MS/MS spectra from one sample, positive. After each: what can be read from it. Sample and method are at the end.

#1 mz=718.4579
87.0435:26 89.0592:186[C4H9O2+] 133.0853:205 177.1107:37 215.1270:999[C11H19O4+] 241.1423:63[C13H21O4+] 259.1529:225[C13H23O5+] 285.1692:24 303.1789:170[C15H27O6+] 329.1948:25 347.2053:60[C17H31O7+]
ID: Likely formula C33H64O15 ([M+NH4]+, ion C33H68NO15+). (p = 0.93). RT = 371 s

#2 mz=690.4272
89.0592:132[C4H9O2+] 133.0855:138 177.1112:20 215.1272:999[C11H19O4+] 241.1431:41[C13H21O4+] 259.1534:238[C13H23O5+] 303.1795:154[C15H27O6+] 347.2056:54[C17H31O7+]
ID: Likely formula C31H60O15 ([M+NH4]+, ion C31H64NO15+). (p = 0.99). RT = 370 s.
Chance of each structure for C31H60O15 [M+NH4]+: O=C(O)CCCCCCCC(=O)OCCOCCOCCOCCOCCOCCOCCOCCOCCOCCOCCO (in silico), p=20%; other, p=80%

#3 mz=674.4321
87.0433:22 89.0592:175[C4H9O2+] 133.0854:168 215.1270:999[C11H19O4+] 241.1419:49[C13H21O4+] 259.1531:291[C13H23O5+] 285.1673:21 303.1794:201[C15H27O6+] 347.2054:58[C17H31O7+]
ID: Likely formula C31H60O14 ([M+NH4]+, ion C31H64NO14+). (p = 0.95). RT = 366 s

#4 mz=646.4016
89.0593:126[C4H9O2+] 133.0855:124 215.1272:999[C11H19O4+] 241.1432:32 259.1532:229[C13H23O5+] 303.1794:166[C15H27O6+] 347.2057:51[C17H31O7+]
ID: Likely formula C29H56O14 ([M+NH4]+, ion C29H60NO14+). (p = 0.99). RT = 366 s.
Chance of each structure for C29H56O14 [M+NH4]+: O=C(O)CCCCCCCC(=O)OCCOCCOCCOCCOCCOCCOCCOCCOCCOCCO (in silico), p=16%; other, p=84%

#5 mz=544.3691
57.0333:35 70.9323:36 81.9053:36 89.0592:182[C4H9O2+] 104.1062:141 110.1093:33 129.0905:999[C7H13O2+] 132.1004:74 133.0852:217 140.0134:39 155.9399:40 201.1113:63[C10H17O4+] 249.9437:34
ID: Likely formula C25H50O11 ([M+NH4]+, ion C25H54NO11+). (p = 0.95). RT = 372 s

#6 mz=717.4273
87.0436:21 89.0592:145[C4H9O2+] 125.0955:33 133.0853:113 189.1111:22 197.1167:36 215.1271:999[C11H19O4+] 241.1428:48[C13H21O4+] 259.1532:211[C13H23O5+] 303.1790:103[C15H27O6+] 347.2062:21
ID: The ion is C33H65O16+. (p = 0.96). RT = 374 s

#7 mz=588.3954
87.0440:23 89.0592:186[C4H9O2+] 117.0542:50[C5H9O3+] 131.0702:20 133.0854:233 139.1111:56[C9H15O+] 171.1009:67[C9H15O3+] 177.1117:39 183.1374:210[C11H19O2+] 201.1134:37 201.1479:999[C11H21O3+]
ID: Likely formula C27H54O12 ([M+NH4]+, ion C27H58NO12+). Likely class: Fatty Acyls. (p = 0.98). RT = 370 s.
Chance of each structure for C27H54O12 [M+NH4]+: O=C(CCCCCCCCO)OCCOCCOCCOCCOCCOCCOCCOCCOCCO (in silico), p=18%; other, p=82%

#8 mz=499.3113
89.0592:151[C4H9O2+] 129.0905:999[C7H13O2+] 133.0854:188 143.1062:167[C8H15O2+] 349.1411:20 455.2256:32
ID: Likely formula C23H46O11 ([M+H]+, ion C23H47O11+). (p = 0.93). RT = 373 s.
Chance of each structure for C23H46O11 [M+H]+: CCC(C)C(=O)OCCOCCOCCOCCOCCOCCOCCOCCOCCO, p=6%; CCCCC(=O)OCCOCCOCCOCCOCCOCCOCCOCCOCCO (in silico), p=4%; other, p=90%

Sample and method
Source given for the study: environmental samples
MS platform: LTQ Orbitrap Elite
Material: seawater or river water
Site: Imperial Beach
Setting: pier ocean water
Method: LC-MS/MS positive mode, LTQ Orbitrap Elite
Extract: PPL solid-phase extraction
Latitude and longitude as deposited: 32.58 N, 117.14 W
Title: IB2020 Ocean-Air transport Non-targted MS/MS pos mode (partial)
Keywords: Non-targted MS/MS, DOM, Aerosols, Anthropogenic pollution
